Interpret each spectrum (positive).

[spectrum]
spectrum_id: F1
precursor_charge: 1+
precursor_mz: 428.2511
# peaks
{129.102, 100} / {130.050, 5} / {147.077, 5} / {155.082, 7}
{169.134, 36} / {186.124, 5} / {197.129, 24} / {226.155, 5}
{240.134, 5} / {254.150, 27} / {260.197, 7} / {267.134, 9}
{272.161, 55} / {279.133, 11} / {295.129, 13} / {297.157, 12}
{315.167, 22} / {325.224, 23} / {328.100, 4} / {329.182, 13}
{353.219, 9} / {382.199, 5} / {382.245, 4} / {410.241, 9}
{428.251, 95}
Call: C19H34N5O6+; most likely C19H33N5O6 as [M+H]+. No structure assigned. Likely class: Polypeptides. Eluted at 85 s.
Candidates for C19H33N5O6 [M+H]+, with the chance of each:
- CC(C)C(N)C(=O)NCC(=O)N1CCCC1C(=O)NC(C(=O)NCC(=O)O)C(C)C (in silico) (0.16)
- CC(C)C(N)C(=O)N1CCCC1C(=O)NCC(=O)NC(C(=O)NCC(=O)O)C(C)C (0.05)
- none of these (0.79)
Peaks:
- 129.102 C6H13N2O+
- 130.050 C5H8NO3+
- 147.077 C5H11N2O3+
- 155.082 C7H11N2O2+
- 169.134 C9H17N2O+
- 186.124 C8H16N3O2+
- 197.129 C10H17N2O2+
- 226.155 C11H20N3O2+
- 240.134 C11H18N3O3+ loss of C8H16N2O3
- 254.150 C12H20N3O3+ loss of C7H14N2O3
- 260.197 C12H26N3O3+ loss of C7H8N2O3
- 267.134 C13H19N2O4+ loss of C6H15N3O2
- 272.161 C12H22N3O4+ loss of C7H12N2O2
- 295.129 C14H19N2O5+ loss of C5H15N3O
- 297.157 C13H21N4O4+ loss of C6H13NO2
- 315.167 C13H23N4O5+ loss of C6H11NO
- 325.224 C16H29N4O3+ loss of C3H5NO3
- 329.182 C14H25N4O5+ loss of C5H9NO
- 353.219 C17H29N4O4+ loss of C2H5NO2
- 382.199 C18H28N3O6+ loss of CH6N2
- 382.245 C18H32N5O4+ loss of CH2O2
- 410.241 C19H32N5O5+ loss of H2O
- 428.251 precursor

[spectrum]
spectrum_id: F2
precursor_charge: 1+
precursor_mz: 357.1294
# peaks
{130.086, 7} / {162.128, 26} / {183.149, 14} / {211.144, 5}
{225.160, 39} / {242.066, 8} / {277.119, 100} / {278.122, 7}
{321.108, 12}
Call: Formula C15H20N2O8 ([M+H]+), rings plus double bonds: 7. No structure assigned. Eluted at 88 s.
Peaks:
- 130.086 C6H12NO2+
- 162.128 C11H16N+ loss of C4H5NO8
- 211.144 C11H19N2O2+ loss of C4H2O6
- 225.160 C12H21N2O2+ loss of C3O6
- 242.066 C10H12NO6+ loss of C5H9NO2
- 277.119 C14H17N2O4+ loss of CH4O4
- 321.108 C15H17N2O6+ loss of 2 H2O

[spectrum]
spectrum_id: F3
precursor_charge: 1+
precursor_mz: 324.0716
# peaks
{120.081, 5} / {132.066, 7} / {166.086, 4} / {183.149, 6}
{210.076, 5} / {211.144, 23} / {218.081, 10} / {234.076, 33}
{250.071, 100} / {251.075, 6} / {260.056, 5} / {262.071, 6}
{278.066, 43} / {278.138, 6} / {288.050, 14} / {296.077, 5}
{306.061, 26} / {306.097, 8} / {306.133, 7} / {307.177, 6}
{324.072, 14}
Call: C14H14NO8+; most likely C14H13NO8 as [M+H]+. No structure assigned. Eluted at 91 s.
Peaks:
- 120.081 C8H10N+
- 210.076 C10H12NO4+ loss of C4H2O4
- 218.081 C12H12NO3+ loss of C2H2O5
- 234.076 C12H12NO4+ loss of C2H2O4
- 250.071 C12H12NO5+ loss of C2H2O3
- 260.056 C13H10NO5+ loss of CH2O2 + H2O
- 262.071 C13H12NO5+ loss of CH2O3
- 278.066 C13H12NO6+ loss of CH2O2
- 288.050 C14H10NO6+ loss of 2 H2O
- 296.077 C13H14NO7+ loss of CO
- 306.061 C14H12NO7+ loss of H2O
- 324.072 precursor

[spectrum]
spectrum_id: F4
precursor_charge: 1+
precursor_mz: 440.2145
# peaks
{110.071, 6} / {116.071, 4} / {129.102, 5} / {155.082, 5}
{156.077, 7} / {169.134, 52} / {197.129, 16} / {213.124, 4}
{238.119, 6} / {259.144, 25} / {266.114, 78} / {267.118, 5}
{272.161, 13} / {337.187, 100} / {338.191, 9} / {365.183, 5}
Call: C19H30N5O7+; most likely C19H29N5O7 as [M+H]+. No structure assigned. Eluted at 95 s.
Candidates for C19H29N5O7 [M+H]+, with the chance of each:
- CC(C)C(NC(=O)C1CCCN1C(=O)CNC(=O)C1CCC(=O)N1)C(=O)NCC(=O)O (in silico) (0.22)
- none of these (0.78)
Peaks:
- 110.071 C5H8N3+
- 116.071 C5H10NO2+
- 129.102 C6H13N2O+
- 155.082 C7H11N2O2+
- 156.077 C6H10N3O2+
- 169.134 C9H17N2O+
- 197.129 C10H17N2O2+
- 213.124 C10H17N2O3+
- 238.119 C11H16N3O3+
- 259.144 C15H19N2O2+ loss of C4H11N3O5
- 266.114 C12H16N3O4+ loss of C7H14N2O3
- 272.161 C12H22N3O4+ loss of C7H8N2O3
- 337.187 C16H25N4O4+ loss of C3H5NO3
- 365.183 C17H25N4O5+ loss of C2H5NO2

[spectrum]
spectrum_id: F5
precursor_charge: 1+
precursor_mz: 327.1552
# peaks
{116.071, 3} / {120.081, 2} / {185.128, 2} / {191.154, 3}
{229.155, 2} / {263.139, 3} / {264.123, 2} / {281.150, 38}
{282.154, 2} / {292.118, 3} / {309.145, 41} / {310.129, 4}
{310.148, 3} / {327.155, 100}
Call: Composition C15H23N2O6+; not identified further. Eluted at 96 s.
Peaks:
- 116.071 C5H10NO2+
- 120.081 C8H10N+
- 185.128 C9H17N2O2+ loss of C6H6O4
- 191.154 C12H19N2+ loss of C3H4O6
- 229.155 C11H21N2O3+ loss of C4H2O3
- 263.139 C14H19N2O3+ loss of CH2O2 + H2O
- 264.123 C14H18NO4+ loss of CH5NO2
- 281.150 C14H21N2O4+ loss of CH2O2
- 292.118 C15H18NO5+ loss of H2O + NH3
- 309.145 C15H21N2O5+ loss of H2O
- 310.129 C15H20NO6+ loss of NH3
- 327.155 precursor

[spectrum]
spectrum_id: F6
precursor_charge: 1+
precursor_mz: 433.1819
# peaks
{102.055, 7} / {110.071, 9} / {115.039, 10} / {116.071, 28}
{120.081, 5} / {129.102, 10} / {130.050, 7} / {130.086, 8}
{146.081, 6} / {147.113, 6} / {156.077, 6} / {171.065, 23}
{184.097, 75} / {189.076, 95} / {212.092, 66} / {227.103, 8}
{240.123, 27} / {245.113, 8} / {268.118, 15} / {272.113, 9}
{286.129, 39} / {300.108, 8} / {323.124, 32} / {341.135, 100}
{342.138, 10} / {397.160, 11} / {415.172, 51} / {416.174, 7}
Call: C18H29N2O10+; most likely C18H28N2O10 as [M+H]+. No structure assigned. Eluted at 96 s.
Peaks:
- 102.055 C4H8NO2+
- 115.039 C5H7O3+
- 116.071 C5H10NO2+
- 120.081 C8H10N+
- 129.102 C6H13N2O+
- 130.050 C5H8NO3+
- 130.086 C6H12NO2+
- 146.081 C6H12NO3+
- 147.113 C6H15N2O2+
- 171.065 C8H11O4+
- 184.097 C9H14NO3+
- 189.076 C8H13O5+
- 212.092 C10H14NO4+
- 227.103 C10H15N2O4+
- 240.123 C12H18NO4+ loss of C6H11NO6
- 245.113 C10H17N2O5+ loss of C8H12O5
- 268.118 C13H18NO5+ loss of C5H11NO5
- 272.113 C12H18NO6+ loss of C6H11NO4
- 286.129 C13H20NO6+ loss of C5H9NO4
- 300.108 C13H18NO7+ loss of C5H11NO3
- 323.124 C15H19N2O6+ loss of C3H10O4
- 341.135 C15H21N2O7+ loss of C3H8O3
- 397.160 C18H25N2O8+ loss of 2 H2O
- 415.172 C18H27N2O9+ loss of H2O

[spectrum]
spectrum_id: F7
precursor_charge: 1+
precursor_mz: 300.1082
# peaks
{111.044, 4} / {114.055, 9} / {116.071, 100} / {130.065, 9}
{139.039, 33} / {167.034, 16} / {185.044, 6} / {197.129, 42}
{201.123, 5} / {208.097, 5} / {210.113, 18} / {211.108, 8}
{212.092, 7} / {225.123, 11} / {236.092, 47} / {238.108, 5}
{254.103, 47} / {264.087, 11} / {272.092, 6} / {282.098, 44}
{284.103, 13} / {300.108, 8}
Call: C13H18NO7+; most likely C13H17NO7 as [M+H]+. No structure assigned. Eluted at 104 s.
Peaks:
- 111.044 C6H7O2+ loss of C7H11NO5
- 114.055 C5H8NO2+ loss of C8H10O5
- 116.071 C5H10NO2+ loss of C8H8O5
- 130.065 C9H8N+ loss of C4H10O7
- 139.039 C7H7O3+ loss of C6H11NO4
- 167.034 C8H7O4+ loss of C5H11NO3
- 185.044 C8H9O5+ loss of C5H9NO2
- 208.097 C11H14NO3+ loss of C2H4O4
- 210.113 C11H16NO3+ loss of C2H2O4
- 212.092 C10H14NO4+ loss of C3H4O3
- 236.092 C12H14NO4+ loss of CH2O2 + H2O
- 238.108 C12H16NO4+ loss of CH2O3
- 254.103 C12H16NO5+ loss of CH2O2
- 264.087 C13H14NO5+ loss of 2 H2O
- 282.098 C13H16NO6+ loss of H2O
- 300.108 precursor

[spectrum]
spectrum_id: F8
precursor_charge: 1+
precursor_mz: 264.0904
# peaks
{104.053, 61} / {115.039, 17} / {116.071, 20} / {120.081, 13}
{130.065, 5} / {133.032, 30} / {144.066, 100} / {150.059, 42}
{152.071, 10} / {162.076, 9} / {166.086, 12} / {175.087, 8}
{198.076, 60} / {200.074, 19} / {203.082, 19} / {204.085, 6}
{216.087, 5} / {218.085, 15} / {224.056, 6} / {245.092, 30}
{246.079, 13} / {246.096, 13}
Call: C10H18NO5S+; most likely C10H17NO5S as [M+H]+. No structure assigned. Eluted at 108 s.
Peaks:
- 104.053 C4H10NS+ loss of C6H8O5
- 115.039 C5H7O3+ loss of C5H11NO2S
- 116.071 C5H10NO2+ loss of C5H8O3S
- 120.081 C8H10N+ loss of C2H8O5S
- 130.065 C9H8N+ loss of CH10O5S
- 133.032 C5H9O2S+ loss of C5H9NO3
- 144.066 C6H10NO3+ loss of C4H8O2S
- 150.059 C5H12NO2S+ loss of C5H6O3
- 152.071 C8H10NO2+ loss of C2H8O3S
- 162.076 C6H12NO4+ loss of C4H6OS
- 166.086 C9H12NO2+ loss of CH6O3S
- 198.076 C9H12NO4+ loss of CH6OS
- 200.074 C9H14NO2S+ loss of CH2O2 + H2O
- 216.087 C9H14NO5+ loss of CH4S
- 218.085 C9H16NO3S+ loss of CH2O2
- 246.079 C10H16NO4S+ loss of H2O

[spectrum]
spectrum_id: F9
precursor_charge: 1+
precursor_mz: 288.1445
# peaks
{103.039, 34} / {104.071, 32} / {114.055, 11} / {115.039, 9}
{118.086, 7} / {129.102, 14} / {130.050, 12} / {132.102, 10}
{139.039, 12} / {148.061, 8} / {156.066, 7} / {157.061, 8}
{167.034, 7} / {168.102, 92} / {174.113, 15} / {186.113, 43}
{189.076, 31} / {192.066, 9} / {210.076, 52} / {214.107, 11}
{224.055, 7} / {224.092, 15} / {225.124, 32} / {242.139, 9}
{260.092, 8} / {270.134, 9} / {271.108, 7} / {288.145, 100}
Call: C13H22NO6+; most likely C13H21NO6 as [M+H]+. No structure assigned. Likely class: Carboxylic acids and derivatives. Eluted at 110 s.
Peaks:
- 103.039 C4H7O3+ loss of C9H15NO3
- 104.071 C4H10NO2+ loss of C9H12O4
- 114.055 C5H8NO2+ loss of C8H14O4
- 115.039 C5H7O3+ loss of C8H15NO3
- 118.086 C5H12NO2+ loss of C8H10O4
- 130.050 C5H8NO3+ loss of C8H14O3
- 132.102 C6H14NO2+ loss of C7H8O4
- 139.039 C7H7O3+ loss of C6H15NO3
- 148.061 C5H10NO4+ loss of C8H12O2
- 156.066 C7H10NO3+ loss of C6H12O3
- 168.102 C9H14NO2+ loss of C4H8O4
- 174.113 C8H16NO3+ loss of C5H6O3
- 186.113 C9H16NO3+ loss of C4H6O3
- 189.076 C8H13O5+ loss of C5H9NO
- 192.066 C10H10NO3+ loss of C3H12O3
- 210.076 C10H12NO4+ loss of C3H10O2
- 214.107 C10H16NO4+ loss of C3H6O2
- 224.092 C11H14NO4+ loss of C2H8O2
- 242.139 C12H20NO4+ loss of CH2O2
- 270.134 C13H20NO5+ loss of H2O
- 288.145 precursor

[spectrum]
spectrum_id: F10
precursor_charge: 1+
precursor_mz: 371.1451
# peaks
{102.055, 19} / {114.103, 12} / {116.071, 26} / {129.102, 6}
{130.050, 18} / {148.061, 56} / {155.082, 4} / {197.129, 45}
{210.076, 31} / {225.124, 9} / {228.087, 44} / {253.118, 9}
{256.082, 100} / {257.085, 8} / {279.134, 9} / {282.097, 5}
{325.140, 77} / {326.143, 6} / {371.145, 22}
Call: C16H23N2O8+; most likely C16H22N2O8 as [M+H]+. No structure assigned. Likely class: Carboxylic acids and derivatives. Eluted at 112 s.
Peaks:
- 102.055 C4H8NO2+
- 116.071 C5H10NO2+
- 129.102 C6H13N2O+
- 130.050 C5H8NO3+
- 148.061 C5H10NO4+
- 155.082 C7H11N2O2+
- 197.129 C10H17N2O2+ loss of C6H6O6
- 210.076 C10H12NO4+ loss of C6H11NO4
- 225.124 C11H17N2O3+ loss of C5H6O5
- 228.087 C10H14NO5+ loss of C6H9NO3
- 253.118 C12H17N2O4+ loss of C4H6O4
- 256.082 C11H14NO6+ loss of C5H9NO2
- 279.134 C14H19N2O4+ loss of C2H4O4
- 282.097 C13H16NO6+ loss of C3H7NO2
- 325.140 C15H21N2O6+ loss of CH2O2
- 371.145 precursor

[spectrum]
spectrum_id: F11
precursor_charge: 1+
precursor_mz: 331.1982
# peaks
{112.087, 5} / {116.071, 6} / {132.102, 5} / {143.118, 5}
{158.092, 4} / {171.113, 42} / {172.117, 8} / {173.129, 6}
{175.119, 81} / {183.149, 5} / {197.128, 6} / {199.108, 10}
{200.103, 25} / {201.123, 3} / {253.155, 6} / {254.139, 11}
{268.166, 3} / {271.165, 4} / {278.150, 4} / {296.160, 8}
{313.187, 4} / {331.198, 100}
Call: C14H27N4O5+; most likely C14H26N4O5 as [M+H]+. No structure assigned. Eluted at 115 s.
Peaks:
- 112.087 C5H10N3+
- 116.071 C5H10NO2+
- 132.102 C6H14NO2+ loss of C8H13N3O3
- 143.118 C7H15N2O+ loss of C7H12N2O4
- 158.092 C6H12N3O2+ loss of C8H15NO3
- 171.113 C8H15N2O2+ loss of C6H12N2O3
- 173.129 C8H17N2O2+ loss of C6H10N2O3
- 175.119 C6H15N4O2+ loss of C8H12O3
- 183.149 C10H19N2O+ loss of C4H8N2O4
- 197.128 C10H17N2O2+ loss of C4H10N2O3
- 199.108 C9H15N2O3+ loss of C5H12N2O2
- 200.103 C8H14N3O3+ loss of C6H13NO2
- 201.123 C9H17N2O3+ loss of C5H10N2O2
- 253.155 C13H21N2O3+ loss of CH6N2O2
- 254.139 C13H20NO4+ loss of CH7N3O
- 268.166 C13H22N3O3+ loss of CH5NO2
- 271.165 C13H23N2O4+ loss of CH4N2O
- 278.150 C14H20N3O3+ loss of 2 H2O + NH3
- 296.160 C14H22N3O4+ loss of H2O + NH3
- 313.187 C14H25N4O4+ loss of H2O
- 331.198 precursor

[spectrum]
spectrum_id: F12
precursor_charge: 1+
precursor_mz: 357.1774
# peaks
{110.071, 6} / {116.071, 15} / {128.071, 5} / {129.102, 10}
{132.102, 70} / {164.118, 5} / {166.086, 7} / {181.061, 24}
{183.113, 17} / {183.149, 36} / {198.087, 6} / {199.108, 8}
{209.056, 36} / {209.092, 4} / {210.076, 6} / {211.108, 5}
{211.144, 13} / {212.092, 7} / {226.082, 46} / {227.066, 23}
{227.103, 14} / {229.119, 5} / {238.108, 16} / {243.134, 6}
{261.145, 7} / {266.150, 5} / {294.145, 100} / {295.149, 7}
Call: C15H25N4O6+; most likely C15H24N4O6 as [M+H]+. No structure assigned. Eluted at 118 s.
Peaks:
- 110.071 C5H8N3+
- 116.071 C5H10NO2+
- 128.071 C6H10NO2+
- 129.102 C6H13N2O+
- 132.102 C6H14NO2+
- 164.118 C9H14N3+ loss of C6H11NO6
- 166.086 C9H12NO2+ loss of C6H13N3O4
- 181.061 C8H9N2O3+ loss of C7H16N2O3
- 183.113 C9H15N2O2+ loss of C6H10N2O4
- 183.149 C10H19N2O+ loss of C5H6N2O5
- 198.087 C8H12N3O3+ loss of C7H13NO3
- 199.108 C9H15N2O3+ loss of C6H10N2O3
- 209.056 C9H9N2O4+ loss of C6H16N2O2
- 209.092 C10H13N2O3+ loss of C5H12N2O3
- 210.076 C10H12NO4+ loss of C5H13N3O2
- 211.108 C10H15N2O3+ loss of C5H10N2O3
- 211.144 C11H19N2O2+ loss of C4H6N2O4
- 212.092 C10H14NO4+ loss of C5H11N3O2
- 226.082 C9H12N3O4+ loss of C6H13NO2
- 227.066 C9H11N2O5+ loss of C6H14N2O
- 227.103 C10H15N2O4+ loss of C5H10N2O2
- 229.119 C10H17N2O4+ loss of C5H8N2O2
- 238.108 C12H16NO4+ loss of C3H9N3O2
- 243.134 C11H19N2O4+ loss of C4H6N2O2
- 261.145 C11H21N2O5+ loss of C4H4N2O
- 266.150 C13H20N3O3+ loss of C2H5NO3
- 294.145 C14H20N3O4+ loss of CH5NO2

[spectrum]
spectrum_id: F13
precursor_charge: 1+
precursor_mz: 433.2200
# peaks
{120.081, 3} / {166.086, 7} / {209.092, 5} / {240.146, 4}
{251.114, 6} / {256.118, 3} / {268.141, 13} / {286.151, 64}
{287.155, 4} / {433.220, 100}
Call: C20H29N6O5+; most likely C20H28N6O5 as [M+H]+. No structure assigned. Eluted at 119 s.
Peaks:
- 120.081 C8H10N+
- 166.086 C9H12NO2+
- 209.092 C10H13N2O3+
- 240.146 C10H18N5O2+ loss of C10H11NO3
- 251.114 C11H15N4O3+ loss of C9H14N2O2
- 256.118 C12H18NO5+ loss of C8H11N5
- 268.141 C11H18N5O3+ loss of C9H11NO2
- 286.151 C11H20N5O4+ loss of C9H9NO
- 433.220 precursor

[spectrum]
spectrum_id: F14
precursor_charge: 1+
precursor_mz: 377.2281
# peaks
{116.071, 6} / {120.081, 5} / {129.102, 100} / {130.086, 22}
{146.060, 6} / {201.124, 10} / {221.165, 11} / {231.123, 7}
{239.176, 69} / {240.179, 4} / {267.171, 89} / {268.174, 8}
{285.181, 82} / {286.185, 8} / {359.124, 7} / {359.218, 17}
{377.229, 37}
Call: C17H33N2O7+; most likely C17H32N2O7 as [M+H]+. No structure assigned. Eluted at 128 s.
Peaks:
- 116.071 C5H10NO2+
- 120.081 C8H10N+
- 129.102 C6H13N2O+
- 130.086 C6H12NO2+
- 146.060 C9H8NO+
- 201.124 C9H17N2O3+ loss of C8H16O4
- 231.123 C11H19O5+ loss of C6H14N2O2
- 239.176 C13H23N2O2+ loss of C4H10O5
- 267.171 C14H23N2O3+ loss of C3H10O4
- 285.181 C14H25N2O4+ loss of C3H8O3
- 359.218 C17H31N2O6+ loss of H2O
- 377.229 precursor

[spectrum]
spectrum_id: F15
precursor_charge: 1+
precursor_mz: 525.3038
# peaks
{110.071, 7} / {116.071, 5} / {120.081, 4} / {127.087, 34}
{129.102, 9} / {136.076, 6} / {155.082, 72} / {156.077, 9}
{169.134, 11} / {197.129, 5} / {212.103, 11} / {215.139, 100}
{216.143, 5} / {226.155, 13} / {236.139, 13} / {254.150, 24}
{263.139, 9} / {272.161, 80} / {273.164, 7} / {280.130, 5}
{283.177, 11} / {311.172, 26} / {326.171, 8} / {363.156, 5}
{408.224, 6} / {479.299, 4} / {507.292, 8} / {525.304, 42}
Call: C24H41N6O7+; most likely C24H40N6O7 as [M+H]+. No structure assigned. Eluted at 129 s.
Candidates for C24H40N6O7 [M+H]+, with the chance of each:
- CC(C)C(NC(=O)C1CCCN1C(=O)CNC(=O)C(NC(=O)C1CCCN1C(=O)CN)C(C)C)C(=O)O (in silico) (0.21)
- none of these (0.79)
Peaks:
- 110.071 C5H8N3+
- 116.071 C5H10NO2+
- 120.081 C8H10N+
- 127.087 C6H11N2O+
- 129.102 C6H13N2O+
- 136.076 C8H10NO+
- 155.082 C7H11N2O2+
- 156.077 C6H10N3O2+
- 169.134 C9H17N2O+
- 197.129 C10H17N2O2+
- 212.103 C9H14N3O3+
- 215.139 C10H19N2O3+
- 226.155 C11H20N3O2+
- 236.139 C12H18N3O2+
- 254.150 C12H20N3O3+
- 263.139 C14H19N2O3+
- 272.161 C12H22N3O4+
- 280.130 C13H18N3O4+
- 283.177 C13H23N4O3+
- 311.172 C14H23N4O4+
- 326.171 C15H24N3O5+ loss of C9H17N3O2
- 363.156 C18H23N2O6+ loss of C6H18N4O
- 408.224 C19H30N5O5+ loss of C5H11NO2
- 479.299 C23H39N6O5+ loss of CH2O2
- 507.292 C24H39N6O6+ loss of H2O
- 525.304 precursor

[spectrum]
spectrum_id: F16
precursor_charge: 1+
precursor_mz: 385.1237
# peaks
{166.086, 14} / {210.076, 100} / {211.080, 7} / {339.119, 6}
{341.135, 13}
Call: C16H21N2O9+; most likely C16H20N2O9 as [M+H]+. No structure assigned. Eluted at 132 s.
Peaks:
- 166.086 C9H12NO2+
- 210.076 C10H12NO4+ loss of C6H9NO5
- 339.119 C15H19N2O7+ loss of CH2O2
- 341.135 C15H21N2O7+ loss of CO2

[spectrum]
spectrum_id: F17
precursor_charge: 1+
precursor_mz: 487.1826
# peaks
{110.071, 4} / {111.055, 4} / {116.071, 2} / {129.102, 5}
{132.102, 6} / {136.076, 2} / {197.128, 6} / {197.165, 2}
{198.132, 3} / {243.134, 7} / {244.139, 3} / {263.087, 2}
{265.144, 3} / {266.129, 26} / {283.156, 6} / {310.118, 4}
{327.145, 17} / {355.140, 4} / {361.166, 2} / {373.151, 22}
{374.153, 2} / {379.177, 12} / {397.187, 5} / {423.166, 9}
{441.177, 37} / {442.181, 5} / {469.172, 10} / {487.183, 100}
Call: C23H27N4O8+; most likely C23H26N4O8 as [M+H]+. No structure assigned. Likely class: Carboxylic acids and derivatives. Eluted at 133 s.
Peaks:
- 110.071 C5H8N3+
- 111.055 C5H7N2O+
- 116.071 C5H10NO2+
- 129.102 C6H13N2O+
- 132.102 C6H14NO2+
- 136.076 C8H10NO+
- 197.128 C10H17N2O2+
- 197.165 C11H21N2O+
- 243.134 C11H19N2O4+
- 263.087 C9H15N2O7+
- 266.129 C16H16N3O+
- 283.156 C16H19N4O+
- 310.118 C17H16N3O3+ loss of C6H11NO5
- 355.140 C18H19N4O4+ loss of C5H8O4
- 373.151 C18H21N4O5+ loss of C5H6O3
- 397.187 C21H25N4O4+ loss of C2H2O4
- 423.166 C22H23N4O5+ loss of CH2O2 + H2O
- 441.177 C22H25N4O6+ loss of CH2O2
- 469.172 C23H25N4O7+ loss of H2O
- 487.183 precursor

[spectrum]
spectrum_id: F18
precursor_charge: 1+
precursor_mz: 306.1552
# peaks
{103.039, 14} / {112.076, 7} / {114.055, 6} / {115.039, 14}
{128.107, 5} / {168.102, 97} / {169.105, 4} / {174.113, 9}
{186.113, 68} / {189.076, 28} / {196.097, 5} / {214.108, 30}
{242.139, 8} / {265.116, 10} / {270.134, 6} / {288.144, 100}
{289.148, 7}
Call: Composition C13H24NO7+; not identified further. Possibly formed in the source. Eluted at 134 s.
Peaks:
- 103.039 C4H7O3+
- 112.076 C6H10NO+ loss of C7H14O6
- 114.055 C5H8NO2+ loss of C8H16O5
- 115.039 C5H7O3+ loss of C8H17NO4
- 128.107 C7H14NO+ loss of C6H10O6
- 168.102 C9H14NO2+ loss of C4H10O5
- 174.113 C8H16NO3+ loss of C5H8O4
- 186.113 C9H16NO3+ loss of C4H8O4
- 189.076 C8H13O5+ loss of C5H11NO2
- 196.097 C10H14NO3+ loss of C3H10O4
- 214.108 C10H16NO4+ loss of C3H8O3
- 242.139 C12H20NO4+ loss of CH2O2 + H2O
- 270.134 C13H20NO5+ loss of 2 H2O
- 288.144 C13H22NO6+ loss of H2O

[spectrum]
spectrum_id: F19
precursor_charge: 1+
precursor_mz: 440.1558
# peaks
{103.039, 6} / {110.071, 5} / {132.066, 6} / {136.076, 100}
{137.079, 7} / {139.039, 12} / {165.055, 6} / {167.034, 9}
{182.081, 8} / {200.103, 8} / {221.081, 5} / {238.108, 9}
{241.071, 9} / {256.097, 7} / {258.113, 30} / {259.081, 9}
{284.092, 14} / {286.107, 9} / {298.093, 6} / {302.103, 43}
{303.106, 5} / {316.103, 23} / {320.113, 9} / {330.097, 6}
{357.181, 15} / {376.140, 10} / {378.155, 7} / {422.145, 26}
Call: C20H26NO10+; most likely C20H25NO10 as [M+H]+. No structure assigned. Eluted at 136 s.
Peaks:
- 103.039 C4H7O3+
- 132.066 C5H10NO3+
- 136.076 C8H10NO+
- 139.039 C7H7O3+
- 165.055 C9H9O3+
- 167.034 C8H7O4+
- 182.081 C9H12NO3+
- 221.081 C12H13O4+
- 238.108 C12H16NO4+
- 241.071 C11H13O6+ loss of C9H13NO4
- 256.097 C15H14NO3+ loss of C5H12O7
- 258.113 C15H16NO3+ loss of C5H10O7
- 259.081 C11H15O7+ loss of C9H11NO3
- 286.107 C16H16NO4+ loss of C4H10O6
- 298.093 C13H16NO7+ loss of C7H10O3
- 302.103 C16H16NO5+ loss of C4H10O5
- 316.103 C13H18NO8+ loss of C7H8O2
- 320.113 C16H18NO6+ loss of C4H8O4
- 330.097 C17H16NO6+ loss of C3H10O4
- 376.140 C19H22NO7+ loss of CH2O2 + H2O
- 378.155 C19H24NO7+ loss of CH2O3
- 422.145 C20H24NO9+ loss of H2O

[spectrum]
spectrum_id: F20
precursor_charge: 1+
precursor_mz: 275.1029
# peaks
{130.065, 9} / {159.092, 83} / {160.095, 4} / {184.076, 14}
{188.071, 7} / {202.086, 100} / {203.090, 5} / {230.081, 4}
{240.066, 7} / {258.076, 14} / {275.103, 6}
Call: C14H15N2O4+; most likely C14H14N2O4 as [M+H]+. No structure assigned. Eluted at 141 s.
Candidates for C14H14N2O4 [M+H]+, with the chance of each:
- CC1(C(=O)O)NC(C(=O)O)Cc2c1[nH]c1ccccc21 (0.31)
- O=C(O)CC1NC(C(=O)O)Cc2c1[nH]c1ccccc21 (in silico) (0.09)
- 3-(1H-indol-3-yl)-2-(2-oxopropanoylamino)propanoic acid, CC(=O)C(=O)NC(Cc1c[nH]c2ccccc12)C(=O)O (in silico) (0.03)
- none of these (0.57)
Peaks:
- 130.065 C9H8N+ loss of C5H7NO4
- 159.092 C10H11N2+ loss of C4H4O4
- 184.076 C12H10NO+ loss of C2H5NO3
- 188.071 C11H10NO2+ loss of C3H5NO2
- 202.086 C12H12NO2+ loss of C2H3NO2
- 230.081 C13H12NO3+ loss of CH3NO
- 240.066 C14H10NO3+ loss of H2O + NH3
- 258.076 C14H12NO4+ loss of NH3
- 275.103 precursor

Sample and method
Species: Streptomyces sp. OK210
Instrument: Q Exactive
Extract: methanol-water (1:1)
Method: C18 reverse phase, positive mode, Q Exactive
Medium: R2A
Strain: Streptomyces sp. OK210
Material: culture supernatant
Data set: Populus trees 153 microbial isolates
